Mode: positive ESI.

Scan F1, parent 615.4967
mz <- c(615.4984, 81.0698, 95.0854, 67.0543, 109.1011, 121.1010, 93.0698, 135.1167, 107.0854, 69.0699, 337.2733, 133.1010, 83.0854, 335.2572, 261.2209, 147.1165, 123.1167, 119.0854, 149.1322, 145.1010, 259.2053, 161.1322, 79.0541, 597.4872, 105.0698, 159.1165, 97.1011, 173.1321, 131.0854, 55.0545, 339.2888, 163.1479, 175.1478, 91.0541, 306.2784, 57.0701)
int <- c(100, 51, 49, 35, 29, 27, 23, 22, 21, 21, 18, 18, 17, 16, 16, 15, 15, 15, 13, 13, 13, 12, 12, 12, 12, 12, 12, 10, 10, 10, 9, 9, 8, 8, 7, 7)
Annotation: The ion is C39H67O5+. Confidence 0.99. RT = 568 s.
Peak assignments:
  615.4984 C39H67O5+ precursor
  597.4872 C39H65O4+ (loss of H2O)
  339.2888 C21H39O3+
  337.2733 C21H37O3+
  335.2572 C21H35O3+
  261.2209 C18H29O+
  259.2053 C18H27O+
  175.1478 C13H19+
  173.1321 C13H17+
  163.1479 C12H19+
  161.1322 C12H17+
  159.1165 C12H15+
  149.1322 C11H17+
  147.1165 C11H15+
  145.1010 C11H13+
  135.1167 C10H15+
  133.1010 C10H13+
  131.0854 C10H11+
  123.1167 C9H15+
  121.1010 C9H13+
  119.0854 C9H11+
  109.1011 C8H13+
  107.0854 C8H11+
  105.0698 C8H9+
  97.1011 C7H13+
  95.0854 C7H11+
  93.0698 C7H9+
  91.0541 C7H7+
  83.0854 C6H11+
  81.0698 C6H9+
  79.0541 C6H7+
  69.0699 C5H9+
  67.0543 C5H7+
  57.0701 C4H9+
  55.0545 C4H7+

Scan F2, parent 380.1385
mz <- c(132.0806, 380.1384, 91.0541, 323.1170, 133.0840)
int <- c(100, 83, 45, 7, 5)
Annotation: The ion is C24H18N3O2+. Confidence 0.99. RT = 569 s.
Peak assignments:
  380.1384 C24H18N3O2+ precursor
  323.1170 C22H15N2O+ (loss of C2H3NO)
  132.0806 C9H10N+
  91.0541 C7H7+

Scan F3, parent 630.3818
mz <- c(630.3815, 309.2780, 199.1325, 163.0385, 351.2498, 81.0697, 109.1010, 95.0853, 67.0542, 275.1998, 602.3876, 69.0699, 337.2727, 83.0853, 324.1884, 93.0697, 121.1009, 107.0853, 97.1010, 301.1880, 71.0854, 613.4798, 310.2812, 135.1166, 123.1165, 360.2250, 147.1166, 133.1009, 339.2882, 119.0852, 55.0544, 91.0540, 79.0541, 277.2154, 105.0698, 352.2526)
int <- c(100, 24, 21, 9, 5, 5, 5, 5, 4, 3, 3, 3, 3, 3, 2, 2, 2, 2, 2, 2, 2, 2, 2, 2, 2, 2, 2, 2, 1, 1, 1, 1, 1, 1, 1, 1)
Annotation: Likely formula C31H53N5O7 ([M+Na]+, ion C31H53N5NaO7+). This ion alone may not settle the call. Confidence 0.91. RT = 570 s.
Peak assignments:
  630.3815 C31H53N5NaO7+ precursor
  602.3876 C30H53N5NaO6+ (loss of CO)
  360.2250 C18H31N3NaO3+
  351.2498 C19H36NaO4+
  339.2882 C21H39O3+
  337.2727 C21H37O3+
  324.1884 C14H27N3NaO4+
  309.2780 C20H37O2+
  301.1880 C16H26N2NaO2+
  277.2154 C18H29O2+
  275.1998 C18H27O2+
  199.1325 C11H19O3+
  163.0385 C9H7O3+
  147.1166 C11H15+
  135.1166 C10H15+
  133.1009 C10H13+
  123.1165 C9H15+
  121.1009 C9H13+
  119.0852 C9H11+
  109.1010 C8H13+
  107.0853 C8H11+
  105.0698 C8H9+
  97.1010 C7H13+
  95.0853 C7H11+
  93.0697 C7H9+
  91.0540 C7H7+
  83.0853 C6H11+
  81.0697 C6H9+
  79.0541 C6H7+
  71.0854 C5H11+
  69.0699 C5H9+
  67.0542 C5H7+
  55.0544 C4H7+

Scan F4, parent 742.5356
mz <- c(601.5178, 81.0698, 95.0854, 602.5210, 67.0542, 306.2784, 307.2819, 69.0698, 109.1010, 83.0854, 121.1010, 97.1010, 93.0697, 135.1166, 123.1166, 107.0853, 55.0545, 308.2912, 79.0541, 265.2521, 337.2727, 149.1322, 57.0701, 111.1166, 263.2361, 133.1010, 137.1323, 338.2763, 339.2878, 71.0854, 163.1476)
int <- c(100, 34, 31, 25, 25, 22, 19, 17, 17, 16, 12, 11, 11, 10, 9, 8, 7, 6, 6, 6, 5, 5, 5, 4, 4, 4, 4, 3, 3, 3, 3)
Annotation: Level 3: PE 36:3 | C41H76NO8P | [M+H]+. Sum composition; the individual chains are not resolved. RT = 570 s.
Peak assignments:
  601.5178 C39H69O4+ (loss of C2H8NO4P)
  337.2727 C21H37O3+
  306.2784 C20H36NO+
  265.2521 C18H33O+
  263.2361 C18H31O+
  149.1322 C11H17+
  135.1166 C10H15+
  123.1166 C9H15+
  121.1010 C9H13+
  111.1166 C8H15+
  109.1010 C8H13+
  107.0853 C8H11+
  97.1010 C7H13+
  95.0854 C7H11+
  93.0697 C7H9+
  83.0854 C6H11+
  81.0698 C6H9+
  79.0541 C6H7+
  69.0698 C5H9+
  67.0542 C5H7+
  57.0701 C4H9+
  55.0545 C4H7+

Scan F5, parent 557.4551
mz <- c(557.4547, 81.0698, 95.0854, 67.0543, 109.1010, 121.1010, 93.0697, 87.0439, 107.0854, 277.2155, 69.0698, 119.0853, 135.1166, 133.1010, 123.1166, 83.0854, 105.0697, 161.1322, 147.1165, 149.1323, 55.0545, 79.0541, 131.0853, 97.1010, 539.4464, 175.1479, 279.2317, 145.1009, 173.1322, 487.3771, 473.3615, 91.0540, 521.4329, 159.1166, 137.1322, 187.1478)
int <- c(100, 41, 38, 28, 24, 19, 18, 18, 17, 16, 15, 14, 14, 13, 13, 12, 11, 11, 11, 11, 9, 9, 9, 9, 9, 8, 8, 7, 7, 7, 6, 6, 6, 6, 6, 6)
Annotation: The ion is C36H61O4+. Confidence 1.00. RT = 571 s.
Peak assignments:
  557.4547 C36H61O4+ precursor
  539.4464 C36H59O3+ (loss of H2O)
  521.4329 C36H57O2+ (loss of 2 H2O)
  487.3771 C31H51O4+ (loss of C5H10)
  473.3615 C30H49O4+ (loss of C6H12)
  279.2317 C18H31O2+
  277.2155 C18H29O2+
  187.1478 C14H19+
  175.1479 C13H19+
  173.1322 C13H17+
  161.1322 C12H17+
  159.1166 C12H15+
  149.1323 C11H17+
  147.1165 C11H15+
  145.1009 C11H13+
  137.1322 C10H17+
  135.1166 C10H15+
  133.1010 C10H13+
  131.0853 C10H11+
  123.1166 C9H15+
  121.1010 C9H13+
  119.0853 C9H11+
  109.1010 C8H13+
  107.0854 C8H11+
  105.0697 C8H9+
  97.1010 C7H13+
  95.0854 C7H11+
  93.0697 C7H9+
  91.0540 C7H7+
  87.0439 C4H7O2+
  83.0854 C6H11+
  81.0698 C6H9+
  79.0541 C6H7+
  69.0698 C5H9+
  67.0543 C5H7+
  55.0545 C4H7+

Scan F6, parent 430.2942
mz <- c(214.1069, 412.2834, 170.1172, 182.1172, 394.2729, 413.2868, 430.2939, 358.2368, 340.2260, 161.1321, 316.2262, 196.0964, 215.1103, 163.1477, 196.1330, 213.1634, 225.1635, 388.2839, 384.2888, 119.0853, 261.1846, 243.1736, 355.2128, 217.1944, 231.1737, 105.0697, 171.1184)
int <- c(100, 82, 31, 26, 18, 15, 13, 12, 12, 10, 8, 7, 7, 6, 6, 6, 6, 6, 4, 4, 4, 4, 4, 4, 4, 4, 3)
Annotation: C26H39NO4, [M+H]+, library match (level 2). SMILES CCC(C)c1c(O)c(C(=O)C2C3C(C)CC(C)CC3C=CC2C2(C)OC2C)c(O)n1C. RT = 572 s.
Peak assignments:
  430.2939 C26H40NO4+ precursor
  412.2834 C26H38NO3+ (loss of H2O)
  394.2729 C26H36NO2+ (loss of 2 H2O)
  388.2839 C24H38NO3+ (loss of C2H2O)
  384.2888 C25H38NO2+ (loss of CH2O2)
  358.2368 C22H32NO3+ (loss of C4H8O)
  340.2260 C22H30NO2+ (loss of C4H10O2)
  316.2262 C20H30NO2+ (loss of C6H10O2)
  261.1846 C17H25O2+ (loss of C9H15NO2)
  243.1736 C17H23O+ (loss of C9H17NO3)
  231.1737 C16H23O+ (loss of C10H17NO3)
  225.1635 C17H21+
  217.1944 C16H25+
  214.1069 C10H16NO4+
  213.1634 C16H21+
  196.1330 C11H18NO2+
  196.0964 C10H14NO3+
  182.1172 C10H16NO2+
  170.1172 C9H16NO2+
  163.1477 C12H19+
  161.1321 C12H17+
  119.0853 C9H11+
  105.0697 C8H9+

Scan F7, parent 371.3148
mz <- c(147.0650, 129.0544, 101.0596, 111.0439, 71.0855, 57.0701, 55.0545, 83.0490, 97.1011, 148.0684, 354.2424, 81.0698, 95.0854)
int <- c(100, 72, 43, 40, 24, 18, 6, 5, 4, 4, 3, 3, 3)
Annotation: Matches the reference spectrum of Di(2-ethylhexyl) adipate. Formula C22H42O4, ion [M+H]+, structure CCCCC(CC)COC(=O)CCCCC(=O)OCC(CC)CCCC. RT = 573 s.
Peak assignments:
  147.0650 C6H11O4+
  129.0544 C6H9O3+
  111.0439 C6H7O2+
  101.0596 C5H9O2+
  71.0855 C5H11+
  57.0701 C4H9+
  55.0545 C4H7+

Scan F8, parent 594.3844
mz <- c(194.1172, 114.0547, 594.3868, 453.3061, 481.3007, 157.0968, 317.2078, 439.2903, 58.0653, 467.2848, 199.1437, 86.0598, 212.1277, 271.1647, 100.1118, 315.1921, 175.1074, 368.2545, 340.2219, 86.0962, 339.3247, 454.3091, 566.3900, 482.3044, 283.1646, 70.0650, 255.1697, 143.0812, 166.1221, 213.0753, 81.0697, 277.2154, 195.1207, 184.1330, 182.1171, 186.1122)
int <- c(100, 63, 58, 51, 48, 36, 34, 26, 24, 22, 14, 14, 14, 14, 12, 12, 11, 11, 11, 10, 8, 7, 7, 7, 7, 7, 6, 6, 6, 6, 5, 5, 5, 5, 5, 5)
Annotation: Likely formula C30H51N5O7 ([M+H]+, ion C30H52N5O7+). Confidence 0.97. RT = 574 s.
Peak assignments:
  594.3868 C30H52N5O7+ precursor
  566.3900 C29H52N5O6+ (loss of CO)
  481.3007 C24H41N4O6+ (loss of C6H11NO)
  467.2848 C23H39N4O6+ (loss of C7H13NO)
  453.3061 C23H41N4O5+ (loss of C7H11NO2)
  439.2903 C22H39N4O5+ (loss of C8H13NO2)
  368.2545 C19H34N3O4+
  340.2219 C17H30N3O4+
  339.3247 C22H43O2+
  283.1646 C14H23N2O4+
  277.2154 C18H29O2+
  271.1647 C13H23N2O4+
  255.1697 C13H23N2O3+
  213.0753 C10H13O5+
  212.1277 C11H18NO3+
  199.1437 C10H19N2O2+
  194.1172 C11H16NO2+
  186.1122 C9H16NO3+
  184.1330 C10H18NO2+
  182.1171 C10H16NO2+
  175.1074 C7H15N2O3+
  166.1221 C10H16NO+
  157.0968 C7H13N2O2+
  143.0812 C6H11N2O2+
  114.0547 C5H8NO2+
  100.1118 C6H14N+
  86.0962 C5H12N+
  86.0598 C4H8NO+
  81.0697 C6H9+
  70.0650 C4H8N+
  58.0653 C3H8N+
Ranked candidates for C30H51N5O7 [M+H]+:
  Destruxin B, CCC(C)C1N=C(O)C2CCCN2C(=O)C(CC(C)C)OC(=O)CCN=C(O)C(C)N(C)C(=O)C(C(C)C)N(C)C1=O, p=10%
  Bursaphelocide-B, CCC(C)C1N=C(O)C2CCCN2C(=O)C(C(C)CC)OC(=O)CCN=C(O)C(C)N(C)C(=O)C(C(C)C)N(C)C1=O, p=5%
  not listed, p=85%

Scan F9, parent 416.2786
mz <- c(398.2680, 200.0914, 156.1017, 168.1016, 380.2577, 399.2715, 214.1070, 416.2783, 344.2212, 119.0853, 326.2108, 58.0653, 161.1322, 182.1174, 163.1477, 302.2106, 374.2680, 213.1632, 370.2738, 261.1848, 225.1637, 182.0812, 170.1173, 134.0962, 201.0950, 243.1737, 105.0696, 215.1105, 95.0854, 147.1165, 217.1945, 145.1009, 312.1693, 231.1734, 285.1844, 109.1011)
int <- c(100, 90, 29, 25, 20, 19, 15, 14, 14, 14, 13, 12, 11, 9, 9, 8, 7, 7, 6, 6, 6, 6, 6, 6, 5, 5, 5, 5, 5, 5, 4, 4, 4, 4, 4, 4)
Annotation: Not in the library, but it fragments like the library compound (CCC(C)c1c(O)c(C(=O)C2C3C(C)CC(C)CC3C=CC2C2(C)OC2C)c(O)n1C) offset by -14.0157 = -CH2. 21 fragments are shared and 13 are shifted. Ion C25H38NO4+, neutral C25H37NO4. Probably one CH2 fewer (demethylated form or lower homolog); the site is not known. Treat the relationship as a lead only. RT = 574 s.
Peak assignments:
  416.2783 C25H38NO4+ precursor
  398.2680 C25H36NO3+ (loss of H2O)
  380.2577 C25H34NO2+ (loss of 2 H2O)
  374.2680 C23H36NO3+ (loss of C2H2O)
  370.2738 C24H36NO2+ (loss of CH2O2)
  344.2212 C21H30NO3+ (loss of C4H8O)
  326.2108 C21H28NO2+ (loss of C4H10O2)
  302.2106 C19H28NO2+ (loss of C6H10O2)
  285.1844 C19H25O2+ (loss of C6H13NO2)
  261.1848 C17H25O2+ (loss of C8H13NO2)
  243.1737 C17H23O+ (loss of C8H15NO3)
  231.1734 C16H23O+ (loss of C9H15NO3)
  225.1637 C17H21+ (loss of C8H17NO4)
  217.1945 C16H25+ (loss of C9H13NO4)
  214.1070 C10H16NO4+
  213.1632 C16H21+
  200.0914 C9H14NO4+
  182.1174 C10H16NO2+
  182.0812 C9H12NO3+
  170.1173 C9H16NO2+
  168.1016 C9H14NO2+
  163.1477 C12H19+
  161.1322 C12H17+
  156.1017 C8H14NO2+
  147.1165 C11H15+
  145.1009 C11H13+
  119.0853 C9H11+
  109.1011 C8H13+
  105.0696 C8H9+
  95.0854 C7H11+

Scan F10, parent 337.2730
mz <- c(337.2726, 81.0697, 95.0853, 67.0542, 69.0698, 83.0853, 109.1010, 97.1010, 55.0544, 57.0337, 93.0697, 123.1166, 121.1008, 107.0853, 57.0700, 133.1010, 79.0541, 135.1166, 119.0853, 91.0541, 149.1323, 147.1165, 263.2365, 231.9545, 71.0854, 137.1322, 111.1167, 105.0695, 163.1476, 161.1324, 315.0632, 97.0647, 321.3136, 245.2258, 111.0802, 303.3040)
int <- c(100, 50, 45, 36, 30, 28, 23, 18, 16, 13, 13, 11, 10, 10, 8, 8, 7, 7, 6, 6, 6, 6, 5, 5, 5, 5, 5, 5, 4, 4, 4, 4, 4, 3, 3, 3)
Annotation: The ion is C21H37O3+. Confidence 1.00. RT = 575 s.
Peak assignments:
  337.2726 C21H37O3+ precursor
  263.2365 C18H31O+ (loss of C3H6O2)
  245.2258 C18H29+ (loss of C3H8O3)
  163.1476 C12H19+ (loss of C9H18O3)
  161.1324 C12H17+ (loss of C9H20O3)
  149.1323 C11H17+ (loss of C10H20O3)
  147.1165 C11H15+ (loss of C10H22O3)
  137.1322 C10H17+
  135.1166 C10H15+
  133.1010 C10H13+
  123.1166 C9H15+
  121.1008 C9H13+
  119.0853 C9H11+
  111.1167 C8H15+
  111.0802 C7H11O+
  109.1010 C8H13+
  107.0853 C8H11+
  105.0695 C8H9+
  97.1010 C7H13+
  97.0647 C6H9O+
  95.0853 C7H11+
  93.0697 C7H9+
  91.0541 C7H7+
  83.0853 C6H11+
  81.0697 C6H9+
  79.0541 C6H7+
  71.0854 C5H11+
  69.0698 C5H9+
  67.0542 C5H7+
  57.0700 C4H9+
  57.0337 C3H5O+
  55.0544 C4H7+

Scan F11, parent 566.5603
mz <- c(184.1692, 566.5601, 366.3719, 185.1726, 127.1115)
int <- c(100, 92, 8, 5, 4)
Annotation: Likely formula C35H71N3O2 ([M+H]+, ion C35H72N3O2+). Confidence 0.88. RT = 575 s.
Peak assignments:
  566.5601 C35H72N3O2+ precursor
  366.3719 C24H48NO+
  184.1692 C11H22NO+
Ranked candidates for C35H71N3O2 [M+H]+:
  CCCCCCCCCCCCCCCCCCCC(=O)NCCCCNCCCNC(=O)CCCCCCC (in silico), p=14%
  not listed, p=86%

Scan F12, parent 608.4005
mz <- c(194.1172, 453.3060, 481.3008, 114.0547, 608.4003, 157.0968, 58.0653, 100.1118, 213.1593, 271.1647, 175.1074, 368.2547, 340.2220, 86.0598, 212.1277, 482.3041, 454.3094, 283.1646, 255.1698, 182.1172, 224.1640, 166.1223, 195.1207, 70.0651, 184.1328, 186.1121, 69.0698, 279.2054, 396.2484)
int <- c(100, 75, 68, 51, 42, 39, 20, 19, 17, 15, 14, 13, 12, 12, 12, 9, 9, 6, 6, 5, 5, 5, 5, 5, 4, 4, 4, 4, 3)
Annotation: Likely formula C31H53N5O7 ([M+H]+, ion C31H54N5O7+). Likely class: Peptidomimetics. Confidence 1.00. RT = 576 s.
Peak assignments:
  608.4003 C31H54N5O7+ precursor
  481.3008 C24H41N4O6+ (loss of C7H13NO)
  453.3060 C23H41N4O5+ (loss of C8H13NO2)
  368.2547 C19H34N3O4+
  340.2220 C17H30N3O4+
  283.1646 C14H23N2O4+
  271.1647 C13H23N2O4+
  255.1698 C13H23N2O3+
  224.1640 C13H22NO2+
  213.1593 C11H21N2O2+
  212.1277 C11H18NO3+
  194.1172 C11H16NO2+
  186.1121 C9H16NO3+
  184.1328 C10H18NO2+
  182.1172 C10H16NO2+
  175.1074 C7H15N2O3+
  166.1223 C10H16NO+
  157.0968 C7H13N2O2+
  114.0547 C5H8NO2+
  100.1118 C6H14N+
  86.0598 C4H8NO+
  70.0651 C4H8N+
  69.0698 C5H9+
  58.0653 C3H8N+
Ranked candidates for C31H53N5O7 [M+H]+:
  CCC(C)C1NC(=O)C2CCCN2C(=O)C(C(C)CC)OC(=O)CCNC(=O)C(C)N(C)C(=O)C(C(C)CC)N(C)C1=O, p=7%
  CCC(C)C1N=C(O)C2CCCN2C(=O)C(CC(C)C)OC(=O)CCN=C(O)C(C)N(C)C(=O)C(C(C)CC)N(C)C1=O, p=6%
  not listed, p=87%

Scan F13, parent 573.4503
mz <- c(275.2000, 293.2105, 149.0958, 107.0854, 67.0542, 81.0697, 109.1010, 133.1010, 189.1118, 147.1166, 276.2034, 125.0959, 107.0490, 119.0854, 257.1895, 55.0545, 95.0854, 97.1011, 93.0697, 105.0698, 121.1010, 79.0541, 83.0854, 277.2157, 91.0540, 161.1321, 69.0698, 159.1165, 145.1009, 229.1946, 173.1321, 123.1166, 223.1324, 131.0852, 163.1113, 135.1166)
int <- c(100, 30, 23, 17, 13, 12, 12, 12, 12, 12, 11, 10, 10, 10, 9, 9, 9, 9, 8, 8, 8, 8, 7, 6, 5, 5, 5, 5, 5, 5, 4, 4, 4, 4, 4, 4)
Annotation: Best ion formula, uncertain: C36H61O5+. This ion alone may not settle the call. Confidence 0.76. RT = 577 s.
Peak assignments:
  293.2105 C18H29O3+
  277.2157 C18H29O2+
  275.2000 C18H27O2+
  257.1895 C18H25O+
  229.1946 C17H25+
  189.1118 C9H17O4+
  173.1321 C13H17+
  161.1321 C12H17+
  159.1165 C12H15+
  149.0958 C10H13O+
  147.1166 C11H15+
  145.1009 C11H13+
  133.1010 C10H13+
  125.0959 C8H13O+
  123.1166 C9H15+
  121.1010 C9H13+
  119.0854 C9H11+
  109.1010 C8H13+
  107.0854 C8H11+
  107.0490 C7H7O+
  105.0698 C8H9+
  97.1011 C7H13+
  95.0854 C7H11+
  93.0697 C7H9+
  91.0540 C7H7+
  83.0854 C6H11+
  81.0697 C6H9+
  79.0541 C6H7+
  69.0698 C5H9+
  67.0542 C5H7+
  55.0545 C4H7+

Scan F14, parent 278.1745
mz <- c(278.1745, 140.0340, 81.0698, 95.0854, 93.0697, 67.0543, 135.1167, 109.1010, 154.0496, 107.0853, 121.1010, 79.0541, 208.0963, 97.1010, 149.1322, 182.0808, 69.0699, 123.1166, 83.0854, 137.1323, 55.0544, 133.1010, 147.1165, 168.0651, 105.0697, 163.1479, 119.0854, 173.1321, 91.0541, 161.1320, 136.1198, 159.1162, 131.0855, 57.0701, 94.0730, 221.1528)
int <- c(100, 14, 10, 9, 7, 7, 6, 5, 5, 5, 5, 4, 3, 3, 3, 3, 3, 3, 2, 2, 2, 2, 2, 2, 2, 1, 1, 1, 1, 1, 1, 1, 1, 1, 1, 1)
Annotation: Likely formula C16H23NO3 ([M+H]+, ion C16H24NO3+). Confidence 0.97. RT = 577 s.
Peak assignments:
  278.1745 C16H24NO3+ precursor
  221.1528 C14H21O2+ (loss of C2H3NO)
  208.0963 C11H14NO3+ (loss of C5H10)
  182.0808 C9H12NO3+ (loss of C7H12)
  173.1321 C13H17+ (loss of C3H7NO3)
  168.0651 C8H10NO3+ (loss of C8H14)
  163.1479 C12H19+ (loss of C4H5NO3)
  161.1320 C12H17+ (loss of C4H7NO3)
  159.1162 C12H15+ (loss of C4H9NO3)
  154.0496 C7H8NO3+ (loss of C9H16)
  149.1322 C11H17+ (loss of C5H7NO3)
  147.1165 C11H15+ (loss of C5H9NO3)
  140.0340 C6H6NO3+ (loss of C10H18)
  137.1323 C10H17+ (loss of C6H7NO3)
  135.1167 C10H15+ (loss of C6H9NO3)
  133.1010 C10H13+ (loss of C6H11NO3)
  131.0855 C10H11+ (loss of C6H13NO3)
  123.1166 C9H15+ (loss of C7H9NO3)
  121.1010 C9H13+ (loss of C7H11NO3)
  119.0854 C9H11+ (loss of C7H13NO3)
  109.1010 C8H13+ (loss of C8H11NO3)
  107.0853 C8H11+ (loss of C8H13NO3)
  105.0697 C8H9+ (loss of C8H15NO3)
  97.1010 C7H13+ (loss of C9H11NO3)
  95.0854 C7H11+ (loss of C9H13NO3)
  93.0697 C7H9+ (loss of C9H15NO3)
  91.0541 C7H7+ (loss of C9H17NO3)
  83.0854 C6H11+ (loss of C10H13NO3)
  81.0698 C6H9+ (loss of C10H15NO3)
  79.0541 C6H7+ (loss of C10H17NO3)
  69.0699 C5H9+
  67.0543 C5H7+
  57.0701 C4H9+
  55.0544 C4H7+
Ranked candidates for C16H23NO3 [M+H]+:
  Cordypyridone B, C=CC1(C)CC(C)CC(C)C1c1c(O)ccn(O)c1=O, p=18%
  CC1CC(C)C2c3c(ccn(O)c3=O)OC(C)C2(C)C1, p=8%
  Asperpyridone A, COn1ccc2c(c1=O)C1C(C)CC(C)CC1C(C)O2, p=4%
  Hypocrellutin A, CC1CC(C)C2c3c(ccn(O)c3=O)OC(C)(C1)C2C, p=4%
  Methyl pyridoxatin, C=CC1CC(C)CC(C)C1c1c(O)ccn(OC)c1=O, p=3%
  not listed, p=63%

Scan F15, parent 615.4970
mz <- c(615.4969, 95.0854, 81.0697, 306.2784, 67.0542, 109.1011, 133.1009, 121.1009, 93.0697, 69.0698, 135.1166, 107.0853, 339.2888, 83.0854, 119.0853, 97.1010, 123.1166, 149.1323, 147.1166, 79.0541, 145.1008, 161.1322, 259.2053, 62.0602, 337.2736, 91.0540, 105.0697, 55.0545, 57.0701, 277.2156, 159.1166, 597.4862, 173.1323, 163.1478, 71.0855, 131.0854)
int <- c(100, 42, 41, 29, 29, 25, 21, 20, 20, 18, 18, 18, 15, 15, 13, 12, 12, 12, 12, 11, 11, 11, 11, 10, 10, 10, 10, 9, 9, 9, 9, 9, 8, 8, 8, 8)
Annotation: Likely formula C39H66O5 ([M+H]+, ion C39H67O5+). Confidence 0.94. RT = 578 s.
Peak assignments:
  615.4969 C39H67O5+ precursor
  597.4862 C39H65O4+ (loss of H2O)
  339.2888 C21H39O3+
  337.2736 C21H37O3+
  277.2156 C18H29O2+
  259.2053 C18H27O+
  173.1323 C13H17+
  163.1478 C12H19+
  161.1322 C12H17+
  159.1166 C12H15+
  149.1323 C11H17+
  147.1166 C11H15+
  145.1008 C11H13+
  135.1166 C10H15+
  133.1009 C10H13+
  131.0854 C10H11+
  123.1166 C9H15+
  121.1009 C9H13+
  119.0853 C9H11+
  109.1011 C8H13+
  107.0853 C8H11+
  105.0697 C8H9+
  97.1010 C7H13+
  95.0854 C7H11+
  93.0697 C7H9+
  91.0540 C7H7+
  83.0854 C6H11+
  81.0697 C6H9+
  79.0541 C6H7+
  71.0855 C5H11+
  69.0698 C5H9+
  67.0542 C5H7+
  57.0701 C4H9+
  55.0545 C4H7+

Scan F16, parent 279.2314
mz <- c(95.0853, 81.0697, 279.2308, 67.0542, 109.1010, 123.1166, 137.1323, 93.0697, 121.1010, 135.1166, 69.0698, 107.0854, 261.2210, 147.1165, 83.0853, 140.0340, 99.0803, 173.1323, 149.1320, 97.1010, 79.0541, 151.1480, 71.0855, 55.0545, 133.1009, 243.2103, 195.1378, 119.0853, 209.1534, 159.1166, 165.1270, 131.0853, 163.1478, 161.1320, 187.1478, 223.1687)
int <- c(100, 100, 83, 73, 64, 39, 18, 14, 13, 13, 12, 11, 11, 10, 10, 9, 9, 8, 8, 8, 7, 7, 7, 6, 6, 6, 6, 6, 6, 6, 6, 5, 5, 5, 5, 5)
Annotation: The ion is C18H31O2+. Confidence 1.00. RT = 580 s.
Peak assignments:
  279.2308 C18H31O2+ precursor
  261.2210 C18H29O+ (loss of H2O)
  243.2103 C18H27+ (loss of 2 H2O)
  223.1687 C14H23O2+ (loss of C4H8)
  209.1534 C13H21O2+ (loss of C5H10)
  195.1378 C12H19O2+ (loss of C6H12)
  165.1270 C11H17O+ (loss of C7H14O)
  163.1478 C12H19+ (loss of C6H12O2)
  161.1320 C12H17+ (loss of C6H14O2)
  151.1480 C11H19+ (loss of C7H12O2)
  149.1320 C11H17+ (loss of C7H14O2)
  147.1165 C11H15+ (loss of C7H16O2)
  137.1323 C10H17+ (loss of C8H14O2)
  135.1166 C10H15+ (loss of C8H16O2)
  133.1009 C10H13+ (loss of C8H18O2)
  131.0853 C10H11+ (loss of C8H20O2)
  123.1166 C9H15+ (loss of C9H16O2)
  121.1010 C9H13+ (loss of C9H18O2)
  119.0853 C9H11+ (loss of C9H20O2)
  109.1010 C8H13+ (loss of C10H18O2)
  107.0854 C8H11+ (loss of C10H20O2)
  99.0803 C6H11O+ (loss of C12H20O)
  97.1010 C7H13+ (loss of C11H18O2)
  95.0853 C7H11+ (loss of C11H20O2)
  93.0697 C7H9+ (loss of C11H22O2)
  83.0853 C6H11+ (loss of C12H20O2)
  81.0697 C6H9+ (loss of C12H22O2)
  79.0541 C6H7+
  71.0855 C5H11+
  69.0698 C5H9+
  67.0542 C5H7+
  55.0545 C4H7+

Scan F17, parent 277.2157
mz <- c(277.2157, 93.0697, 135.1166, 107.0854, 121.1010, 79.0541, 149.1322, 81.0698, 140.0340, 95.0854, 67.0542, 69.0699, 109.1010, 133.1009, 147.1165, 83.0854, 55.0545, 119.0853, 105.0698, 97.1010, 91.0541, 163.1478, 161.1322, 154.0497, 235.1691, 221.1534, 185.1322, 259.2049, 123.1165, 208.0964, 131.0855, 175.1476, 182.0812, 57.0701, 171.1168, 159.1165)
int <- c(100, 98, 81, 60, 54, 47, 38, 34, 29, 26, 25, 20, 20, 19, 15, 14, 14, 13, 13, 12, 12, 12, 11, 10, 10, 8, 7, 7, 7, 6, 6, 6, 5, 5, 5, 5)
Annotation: The ion is C18H29O2+. Confidence 1.00. RT = 581 s.
Peak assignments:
  277.2157 C18H29O2+ precursor
  259.2049 C18H27O+ (loss of H2O)
  235.1691 C15H23O2+ (loss of C3H6)
  221.1534 C14H21O2+ (loss of C4H8)
  175.1476 C13H19+ (loss of C5H10O2)
  163.1478 C12H19+ (loss of C6H10O2)
  161.1322 C12H17+ (loss of C6H12O2)
  159.1165 C12H15+ (loss of C6H14O2)
  149.1322 C11H17+ (loss of C7H12O2)
  147.1165 C11H15+ (loss of C7H14O2)
  135.1166 C10H15+ (loss of C8H14O2)
  133.1009 C10H13+ (loss of C8H16O2)
  131.0855 C10H11+ (loss of C8H18O2)
  123.1165 C9H15+ (loss of C9H14O2)
  121.1010 C9H13+ (loss of C9H16O2)
  119.0853 C9H11+ (loss of C9H18O2)
  109.1010 C8H13+ (loss of C10H16O2)
  107.0854 C8H11+ (loss of C10H18O2)
  105.0698 C8H9+ (loss of C10H20O2)
  97.1010 C7H13+ (loss of C11H16O2)
  95.0854 C7H11+ (loss of C11H18O2)
  93.0697 C7H9+ (loss of C11H20O2)
  91.0541 C7H7+ (loss of C11H22O2)
  83.0854 C6H11+ (loss of C12H18O2)
  81.0698 C6H9+ (loss of C12H20O2)
  79.0541 C6H7+ (loss of C12H22O2)
  69.0699 C5H9+
  67.0542 C5H7+
  57.0701 C4H9+
  55.0545 C4H7+

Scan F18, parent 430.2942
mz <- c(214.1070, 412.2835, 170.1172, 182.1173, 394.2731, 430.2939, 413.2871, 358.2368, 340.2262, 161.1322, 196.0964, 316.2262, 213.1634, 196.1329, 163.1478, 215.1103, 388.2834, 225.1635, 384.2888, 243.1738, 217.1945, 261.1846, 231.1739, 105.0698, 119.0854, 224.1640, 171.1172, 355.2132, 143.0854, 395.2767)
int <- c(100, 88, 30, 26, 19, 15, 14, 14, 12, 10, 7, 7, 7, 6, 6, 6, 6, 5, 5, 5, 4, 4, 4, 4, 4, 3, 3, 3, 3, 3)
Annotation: Level 2: C26H39NO4 | [M+H]+ | n1(C)c(O)c(C(=O)C2C3C(C)CC(C)CC3C=CC2C2(C)OC2C)c(O)c1C(C)CC. RT = 583 s.
Peak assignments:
  430.2939 C26H40NO4+ precursor
  412.2835 C26H38NO3+ (loss of H2O)
  394.2731 C26H36NO2+ (loss of 2 H2O)
  388.2834 C24H38NO3+ (loss of C2H2O)
  384.2888 C25H38NO2+ (loss of CH2O2)
  358.2368 C22H32NO3+ (loss of C4H8O)
  340.2262 C22H30NO2+ (loss of C4H10O2)
  316.2262 C20H30NO2+ (loss of C6H10O2)
  261.1846 C17H25O2+ (loss of C9H15NO2)
  243.1738 C17H23O+ (loss of C9H17NO3)
  231.1739 C16H23O+ (loss of C10H17NO3)
  225.1635 C17H21+
  224.1640 C13H22NO2+
  217.1945 C16H25+
  214.1070 C10H16NO4+
  213.1634 C16H21+
  196.1329 C11H18NO2+
  196.0964 C10H14NO3+
  182.1173 C10H16NO2+
  171.1172 C13H15+
  170.1172 C9H16NO2+
  163.1478 C12H19+
  161.1322 C12H17+
  143.0854 C11H11+
  119.0854 C9H11+
  105.0698 C8H9+

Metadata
Species: Alternaria
Acquired on: Q Exactive
Material: fungal culture extract
Method: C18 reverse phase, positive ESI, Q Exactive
Time: 3 weeks
Extract: ethyl acetate
Project: Chemical and Genetic Fungal Diversity
